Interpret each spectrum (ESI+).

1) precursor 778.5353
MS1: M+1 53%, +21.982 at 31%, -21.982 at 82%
++++ (50-100%): [86.0969 [C5H12N+], 146.9816 [C2H5NaO4P+], 184.0734]
+++ (15-50%): [124.9998, 154.9415, 473.1981, 595.4698, 719.4595]
++ (4-15%): [136.9308, 300.9851]
Interpretation: Ion formula C42H78NNaO8P+; adduct and structure open. Elutes at 461 s. Energy setting: 40.

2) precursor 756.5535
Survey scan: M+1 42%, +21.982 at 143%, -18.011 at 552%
++++ (50-100%): [184.0736 [C5H15NO4P+]]
+++ (15-50%): [86.0970 [C5H12N+], 125.0000 [C2H6O4P+]]
++ (4-15%): [60.0815 [C3H10N+]]
Interpretation: Lipid: PC 34:3 (C42H78NO8P, [M+H]+). Sum composition; the individual chains are not resolved. Elutes at 459 s. Energy setting: 40.

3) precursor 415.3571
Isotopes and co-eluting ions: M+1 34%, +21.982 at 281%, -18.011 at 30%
++++ (50-100%): [119.0856 [C9H11+]]
++ (4-15%): [73.0475, 90.9771, 95.0859 [C7H11+], 109.1013 [C8H13+], 120.0891, 339.2209, 344.9772, 397.3475 [C28H45O+ (loss of H2O)], 415.3586 [C28H47O2+ (precursor)]]
Interpretation: Ion formula C28H47O2+; adduct and structure open. Elutes at 436 s. Energy setting: 40.

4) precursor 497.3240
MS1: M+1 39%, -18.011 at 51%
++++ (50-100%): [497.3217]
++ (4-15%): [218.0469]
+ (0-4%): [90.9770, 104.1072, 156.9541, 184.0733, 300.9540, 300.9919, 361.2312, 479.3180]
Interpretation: Unassigned. Elutes at 462 s. Energy setting: 40.

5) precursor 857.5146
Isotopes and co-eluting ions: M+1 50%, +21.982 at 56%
++++ (50-100%): [283.0190 [C6H13NaO9P+]]
++ (4-15%): [67.0550 [C5H7+], 81.0705 [C6H9+], 95.0860 [C7H11+], 203.0526 [C6H12NaO6+], 575.5029, 597.4827, 857.5140 [C43H79NaO13P+ (precursor)]]
Interpretation: Ion C43H79NaO13P+, likely [M+Na]+ of C43H79O13P; structure open. Class: Glycerophospholipids. Elutes at 447 s. Energy setting: 40.

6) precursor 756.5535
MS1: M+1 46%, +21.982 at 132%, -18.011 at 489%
++++ (50-100%): [184.0735 [C5H15NO4P+]]
+++ (15-50%): [86.0970 [C5H12N+], 125.0000 [C2H6O4P+]]
Interpretation: [M+H]+ of PC 34:3, C42H78NO8P (rule-based lipid annotation). Elutes at 438 s. Energy setting: 40.

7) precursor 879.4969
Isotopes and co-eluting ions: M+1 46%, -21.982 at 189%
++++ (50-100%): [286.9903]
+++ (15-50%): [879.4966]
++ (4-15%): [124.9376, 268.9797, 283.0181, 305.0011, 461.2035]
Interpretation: Unassigned. Elutes at 433 s. Energy setting: 40.

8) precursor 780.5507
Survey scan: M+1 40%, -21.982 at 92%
++++ (50-100%): [86.0969 [C5H12N+], 146.9818 [C2H5NaO4P+], 597.4847, 721.4769 [C39H71NaO8P+ (loss of C3H9N)], 780.5518 [C42H80NNaO8P+ (precursor)]]
+++ (15-50%): [67.0549 [C5H7+], 81.0705 [C6H9+], 95.0860 [C7H11+], 184.0736]
++ (4-15%): [214.7493]
Interpretation: Ion formula C42H80NNaO8P+; adduct and structure open. Elutes at 456 s. Energy setting: 40.

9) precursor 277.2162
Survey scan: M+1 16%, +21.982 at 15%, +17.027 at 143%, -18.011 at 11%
++++ (50-100%): [277.2166 [C18H29O2+ (precursor)]]
+++ (15-50%): [67.0549 [C5H7+], 79.0548 [C6H7+], 81.0704 [C6H9+], 93.0703 [C7H9+], 95.0858 [C7H11+], 107.0858 [C8H11+], 121.1013 [C9H13+], 135.1168 [C10H15+]]
++ (4-15%): [261.2213]
Interpretation: Ion formula C18H29O2+; adduct and structure open. Elutes at 445 s. Energy setting: 40.

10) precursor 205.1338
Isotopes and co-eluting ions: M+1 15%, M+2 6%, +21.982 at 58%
++++ (50-100%): [205.1335 [C12H17N2O+ (precursor)]]
+++ (15-50%): [58.0659 [C3H8N+]]
+ (0-4%): [90.9770, 146.0598 [C9H8NO+ (loss of C3H9N)]]
Interpretation: Ion C12H17N2O+, likely [M+H]+ of C12H16N2O; structure open. Elutes at 431 s. Energy setting: 40.
Candidates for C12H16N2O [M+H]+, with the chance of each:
  N-Methylcytisine, CN1CC2CC(C1)c1cccc(=O)n1C2 0.49
  other 0.51

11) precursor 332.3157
++++ (50-100%): [332.3165 [C19H42NO3+ (precursor)]]
+++ (15-50%): [57.0706 [C4H9+], 122.0814 [C4H12NO3+]]
++ (4-15%): [56.0503 [C3H6N+], 58.0659 [C3H8N+], 71.0862 [C5H11+], 74.0606 [C3H8NO+], 85.1017 [C6H13+], 135.0031, 315.1922]
Interpretation: Ion formula C19H42NO3+; adduct and structure open. Elutes at 444 s. Energy setting: 40.
Candidates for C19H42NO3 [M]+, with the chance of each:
  CCCCCCCCCCCCCCC[N+](O)(CCO)CCO (in silico) 0.15
  other 0.85

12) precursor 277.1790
++++ (50-100%): [235.1694 [C15H23O2+ (loss of C2H2O)], 277.1791 [C17H25O3+ (precursor)]]
+++ (15-50%): [57.0707 [C4H9+], 81.0705 [C6H9+], 93.0704 [C7H9+], 179.1071 [C11H15O2+ (loss of C6H10O)]]
++ (4-15%): [67.0549 [C5H7+], 107.0860 [C8H11+], 121.1013 [C9H13+], 213.8299]
Interpretation: Ion formula C17H25O3+; adduct and structure open. Elutes at 430 s. Energy setting: 40.

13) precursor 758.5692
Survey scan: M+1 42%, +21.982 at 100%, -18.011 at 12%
++++ (50-100%): [184.0732 [C5H15NO4P+]]
+++ (15-50%): [86.0969 [C5H12N+], 124.9999 [C2H6O4P+]]
Interpretation: phosphatidylcholine; PC 34:2; C42H80NO8P; [M+H]+. Sum composition; the individual chains are not resolved. Elutes at 463 s. Energy setting: 40.

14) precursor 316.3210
++++ (50-100%): [316.3201 [C19H42NO2+ (precursor)]]
+++ (15-50%): [106.0866]
++ (4-15%): [57.0706 [C4H9+], 60.0452, 70.0658, 71.0862 [C5H11+], 88.0762]
+ (0-4%): [84.9601, 85.1017 [C6H13+], 300.9454]
Interpretation: Ion formula C19H42NO2+; adduct and structure open. Elutes at 433 s. Energy setting: 40.

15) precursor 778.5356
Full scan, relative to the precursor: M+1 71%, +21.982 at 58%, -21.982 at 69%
++++ (50-100%): [184.0736]
+++ (15-50%): [86.0969 [C5H12N+], 124.9999, 136.9313, 146.9819 [C2H5NaO4P+], 154.9417, 473.1990, 595.4703, 719.4628 [C39H69NaO8P+ (loss of C3H9N)], 778.5267]
Interpretation: Ion formula C42H78NNaO8P+; adduct and structure open. Elutes at 440 s. Energy setting: 40.

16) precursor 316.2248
++++ (50-100%): [316.2251 [C18H31NNaO2+ (precursor)]]
+++ (15-50%): [299.1984 [C18H28NaO2+ (loss of NH3)]]
++ (4-15%): [57.0707 [C4H9+], 60.0451 [C2H6NO+], 70.0659 [C4H8N+], 88.0762 [C4H10NO+], 106.0867 [C4H12NO2+], 216.2539, 298.3098]
+ (0-4%): [188.1165]
Interpretation: Ion formula C18H31NNaO2+; adduct and structure open. This ion alone may not settle the call. Elutes at 458 s. Energy setting: 40.

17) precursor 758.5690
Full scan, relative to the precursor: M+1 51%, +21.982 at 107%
++++ (50-100%): [184.0733 [C5H15NO4P+]]
+++ (15-50%): [86.0969 [C5H12N+], 124.9999 [C2H6O4P+]]
Interpretation: [M+H]+ of PC 34:2, C42H80NO8P (rule-based lipid annotation). Sum composition; the individual chains are not resolved. Elutes at 431 s. Energy setting: 40.

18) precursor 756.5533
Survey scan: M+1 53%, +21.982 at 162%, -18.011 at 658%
++++ (50-100%): [184.0736 [C5H15NO4P+]]
+++ (15-50%): [86.0971 [C5H12N+], 125.0001 [C2H6O4P+]]
++ (4-15%): [60.0816 [C3H10N+]]
Interpretation: Level 3: PC 34:3 | C42H78NO8P | [M+H]+. Elutes at 449 s. Energy setting: 40.

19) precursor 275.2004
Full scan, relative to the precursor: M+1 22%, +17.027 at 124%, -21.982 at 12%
++++ (50-100%): [275.1997 [C18H27O2+ (precursor)]]
+++ (15-50%): [105.0703 [C8H9+]]
++ (4-15%): [67.0550 [C5H7+], 81.0705 [C6H9+], 91.0547 [C7H7+], 93.0702 [C7H9+], 119.0857 [C9H11+], 133.1013 [C10H13+], 145.1013 [C11H13+], 147.1166 [C11H15+]]
Interpretation: Ion formula C18H27O2+; adduct and structure open. Class: Fatty Acyls. Elutes at 450 s. Energy setting: 40.

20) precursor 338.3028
++++ (50-100%): [338.3036 [C19H41NNaO2+ (precursor)]]
++ (4-15%): [69.0704 [C5H9+]]
+ (0-4%): [55.0550 [C4H7+], 62.9823, 81.0705 [C6H9+], 83.0858 [C6H11+], 95.0859 [C7H11+], 264.1831, 300.9548, 321.1807]
Interpretation: Ion formula C19H41NNaO2+; adduct and structure open. This ion alone may not settle the call. Elutes at 448 s. Energy setting: 40.

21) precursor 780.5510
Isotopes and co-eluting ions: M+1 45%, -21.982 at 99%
++++ (50-100%): [86.0969 [C5H12N+], 146.9817 [C2H5NaO4P+], 597.4850, 721.4774 [C39H71NaO8P+ (loss of C3H9N)], 780.5522 [C42H80NNaO8P+ (precursor)]]
+++ (15-50%): [67.0549 [C5H7+], 81.0704 [C6H9+], 95.0859 [C7H11+], 184.0734]
++ (4-15%): [71.0736]
Interpretation: Ion formula C42H80NNaO8P+; adduct and structure open. Class: Glycerophospholipids. Elutes at 435 s. Energy setting: 40.

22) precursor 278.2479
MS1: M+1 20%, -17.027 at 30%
++++ (50-100%): [67.0549 [C5H7+], 81.0705 [C6H9+], 95.0860 [C7H11+], 109.1015 [C8H13+], 261.2214 [C18H29O+ (loss of NH3)], 278.2479 [C18H32NO+ (precursor)]]
+++ (15-50%): [93.0704 [C7H9+], 219.0571, 232.9283, 243.2110 [C18H27+ (loss of H2O + NH3)]]
Interpretation: Ion formula C18H32NO+; adduct and structure open. Elutes at 442 s. Energy setting: 40.

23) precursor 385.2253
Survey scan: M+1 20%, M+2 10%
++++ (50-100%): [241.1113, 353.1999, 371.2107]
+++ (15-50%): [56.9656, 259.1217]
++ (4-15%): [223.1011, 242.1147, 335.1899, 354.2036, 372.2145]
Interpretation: No confident match or formula. Elutes at 432 s. Energy setting: 40.

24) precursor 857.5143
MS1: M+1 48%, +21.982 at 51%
++++ (50-100%): [283.0190 [C6H13NaO9P+]]
++ (4-15%): [67.0550 [C5H7+], 81.0705 [C6H9+], 95.0860 [C7H11+], 203.0529 [C6H12NaO6+], 575.5037, 597.4868, 857.5132 [C43H79NaO13P+ (precursor)]]
Interpretation: Ion C43H79NaO13P+, likely [M+Na]+ of C43H79O13P; structure open. Elutes at 436 s. Energy setting: 40.

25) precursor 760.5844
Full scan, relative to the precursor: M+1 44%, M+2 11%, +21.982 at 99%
++++ (50-100%): [184.0733 [C5H15NO4P+]]
+++ (15-50%): [86.0969 [C5H12N+], 125.0000 [C2H6O4P+]]
Interpretation: Level 3: PC 34:1 | C42H82NO8P | [M+H]+. Only the total of carbons and double bonds is known. Elutes at 463 s. Energy setting: 40.

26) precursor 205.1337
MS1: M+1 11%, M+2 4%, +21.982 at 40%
++++ (50-100%): [205.1336 [C12H17N2O+ (precursor)]]
+++ (15-50%): [58.0659 [C3H8N+]]
+ (0-4%): [90.9772]
Interpretation: Ion C12H17N2O+, likely [M+H]+ of C12H16N2O; structure open. Elutes at 442 s. Energy setting: 40.
Candidates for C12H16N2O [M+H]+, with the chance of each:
  N-Methylcytisine, CN1CC2CC(C1)c1cccc(=O)n1C2 0.49
  other 0.51

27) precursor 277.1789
++++ (50-100%): [235.1695 [C15H23O2+ (loss of C2H2O)], 277.1798 [C17H25O3+ (precursor)]]
+++ (15-50%): [67.0549 [C5H7+], 79.0549 [C6H7+], 81.0705 [C6H9+], 93.0704 [C7H9+], 95.0860 [C7H11+], 107.0859 [C8H11+], 121.1014 [C9H13+], 135.1169 [C10H15+]]
Interpretation: Ion formula C17H25O3+; adduct and structure open. Elutes at 437 s. Energy setting: 40.

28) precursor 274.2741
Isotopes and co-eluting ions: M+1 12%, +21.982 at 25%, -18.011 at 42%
++++ (50-100%): [274.2741 [C16H36NO2+ (precursor)]]
++ (4-15%): [57.0707 [C4H9+], 70.0659, 88.0762, 90.9773, 106.0866, 216.1183, 256.2639 [C16H34NO+ (loss of H2O)]]
+ (0-4%): [71.0860 [C5H11+], 102.0914]
Interpretation: Ion formula C16H36NO2+; adduct and structure open. Elutes at 430 s. Energy setting: 40.

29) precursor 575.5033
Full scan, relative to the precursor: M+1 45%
++++ (50-100%): [575.5026 [C37H67O4+ (precursor)]]
+++ (15-50%): [57.0706 [C4H9+], 67.0549 [C5H7+], 81.0704 [C6H9+], 95.0859 [C7H11+]]
++ (4-15%): [55.0550 [C4H7+], 69.0705 [C5H9+], 71.0861 [C5H11+], 93.0703 [C7H9+], 109.1015 [C8H13+]]
Interpretation: Ion C37H67O4+, likely [M+H-H2O]+ of C37H68O5; structure open. Elutes at 431 s. Energy setting: 40.

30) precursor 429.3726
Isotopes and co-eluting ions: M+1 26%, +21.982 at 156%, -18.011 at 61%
++++ (50-100%): [429.3731 [C29H49O2+ (precursor)]]
++ (4-15%): [69.0705 [C5H9+], 73.0474, 81.0705 [C6H9+], 91.0585, 95.0861 [C7H11+], 107.0857 [C8H11+], 300.9620, 359.0291, 411.3625 [C29H47O+ (loss of H2O)]]
Interpretation: Ion C29H49O2+, likely [M+H]+ of C29H48O2; structure open. Elutes at 447 s. Energy setting: 40.
Candidates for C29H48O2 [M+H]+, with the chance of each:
  CCC(CCC(C)C1CCC2C3C(=O)C=C4CC(O)CCC4(C)C3CCC12C)C(C)C 0.29
  CCC(CCC(C)C1CCC2C3C(C=O)=C4CC(O)CCC4(C)C3CCC12C)C(C)C 0.06
  1alpha-Hydroxyvitamin D5, C=C1C(=CC=C2CCCC3(C)C2CCC3C(C)CCC(CC)C(C)C)CC(O)CC1O 0.03
  Stigmastane-3,6-dione, CCC(CCC(C)C1CCC2C3CC(=O)C4CC(=O)CCC4(C)C3CCC12C)C(C)C 0.03
  other 0.59

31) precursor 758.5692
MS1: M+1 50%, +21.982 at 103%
++++ (50-100%): [184.0732 [C5H15NO4P+]]
+++ (15-50%): [86.0969 [C5H12N+], 124.9999 [C2H6O4P+]]
Interpretation: Lipid: PC 34:2 (C42H80NO8P, [M+H]+). Sum composition; the individual chains are not resolved. Elutes at 452 s. Energy setting: 40.

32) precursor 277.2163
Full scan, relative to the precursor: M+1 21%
++++ (50-100%): [93.0703 [C7H9+], 277.2161 [C18H29O2+ (precursor)]]
+++ (15-50%): [67.0549 [C5H7+], 79.0548 [C6H7+], 81.0704 [C6H9+], 95.0860 [C7H11+], 107.0858 [C8H11+], 121.1013 [C9H13+], 135.1168 [C10H15+], 149.1326 [C11H17+]]
Interpretation: Ion formula C18H29O2+; adduct and structure open. Elutes at 455 s. Energy setting: 40.

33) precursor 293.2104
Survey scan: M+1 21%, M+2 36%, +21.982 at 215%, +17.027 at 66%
++++ (50-100%): [293.2110 [C18H29O3+ (precursor)]]
+++ (15-50%): [95.0496 [C6H7O+], 151.1118 [C10H15O+], 156.9546]
++ (4-15%): [67.0549 [C5H7+], 81.0704 [C6H9+], 90.9770, 93.0706 [C7H9+], 275.2003 [C18H27O2+ (loss of H2O)], 277.2156]
Interpretation: Ion formula C18H29O3+; adduct and structure open. Elutes at 447 s. Energy setting: 40.

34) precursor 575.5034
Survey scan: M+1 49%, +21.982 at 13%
++++ (50-100%): [575.5030 [C37H67O4+ (precursor)]]
+++ (15-50%): [57.0706 [C4H9+], 67.0549 [C5H7+], 81.0704 [C6H9+], 95.0859 [C7H11+]]
++ (4-15%): [55.0550 [C4H7+], 69.0706 [C5H9+], 71.0862 [C5H11+], 83.0861 [C6H11+], 109.1014 [C8H13+]]
Interpretation: Ion C37H67O4+, likely [M+H-H2O]+ of C37H68O5; structure open. Class: Glycerolipids. Elutes at 462 s. Energy setting: 40.

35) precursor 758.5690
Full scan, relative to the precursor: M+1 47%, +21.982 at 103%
++++ (50-100%): [184.0733 [C5H15NO4P+]]
+++ (15-50%): [86.0969 [C5H12N+], 125.0000 [C2H6O4P+]]
Interpretation: Lipid: PC 34:2 (C42H80NO8P, [M+H]+). Only the total of carbons and double bonds is known. Elutes at 442 s. Energy setting: 40.

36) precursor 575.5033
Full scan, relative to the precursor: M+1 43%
++++ (50-100%): [575.5031 [C37H67O4+ (precursor)]]
+++ (15-50%): [57.0707 [C4H9+], 67.0549 [C5H7+], 71.0862 [C5H11+], 81.0705 [C6H9+], 95.0860 [C7H11+]]
++ (4-15%): [55.0550 [C4H7+], 69.0705 [C5H9+], 83.0861 [C6H11+], 109.1015 [C8H13+]]
Interpretation: Ion C37H67O4+, likely [M+H-H2O]+ of C37H68O5; structure open. Elutes at 441 s. Energy setting: 40.

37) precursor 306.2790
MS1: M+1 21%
++++ (50-100%): [306.2786 [C20H36NO+ (precursor)]]
++ (4-15%): [55.0550 [C4H7+], 67.0549 [C5H7+], 69.0705 [C5H9+], 81.0704 [C6H9+], 98.0604 [C5H8NO+]]
+ (0-4%): [83.0859 [C6H11+], 93.0702 [C7H9+], 95.0858 [C7H11+], 300.9722]
Interpretation: Ion C20H36NO+, likely [M+H]+ of C20H35NO; structure open. Elutes at 432 s. Energy setting: 40.
Candidates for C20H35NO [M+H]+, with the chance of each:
  2-[(8Z,11Z)-heptadeca-8,11-dienyl]-4,5-dihydro-1,3-oxazole, CCCCCC=CCC=CCCCCCCCC1=NCCO1 0.30
  other 0.70

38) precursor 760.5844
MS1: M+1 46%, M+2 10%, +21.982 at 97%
++++ (50-100%): [184.0734 [C5H15NO4P+]]
+++ (15-50%): [86.0970 [C5H12N+], 125.0000 [C2H6O4P+]]
Interpretation: phosphatidylcholine; PC 34:1; C42H82NO8P; [M+H]+. Only the total of carbons and double bonds is known. Elutes at 452 s. Energy setting: 40.

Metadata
Species: Triticum aestivum
Acquired on: Thermo Q Exactive HF-X Orbitrap
Method: positive polarity, C18
Material: grain
Extract: 80% methanol
Strain: Zhengmai 7698
This injection: cultivar: ZM7698; chromatography: Reversed phase; Thermo Hypersil GOLD C18 (100 x 2.1mm, 1.9um)
Title: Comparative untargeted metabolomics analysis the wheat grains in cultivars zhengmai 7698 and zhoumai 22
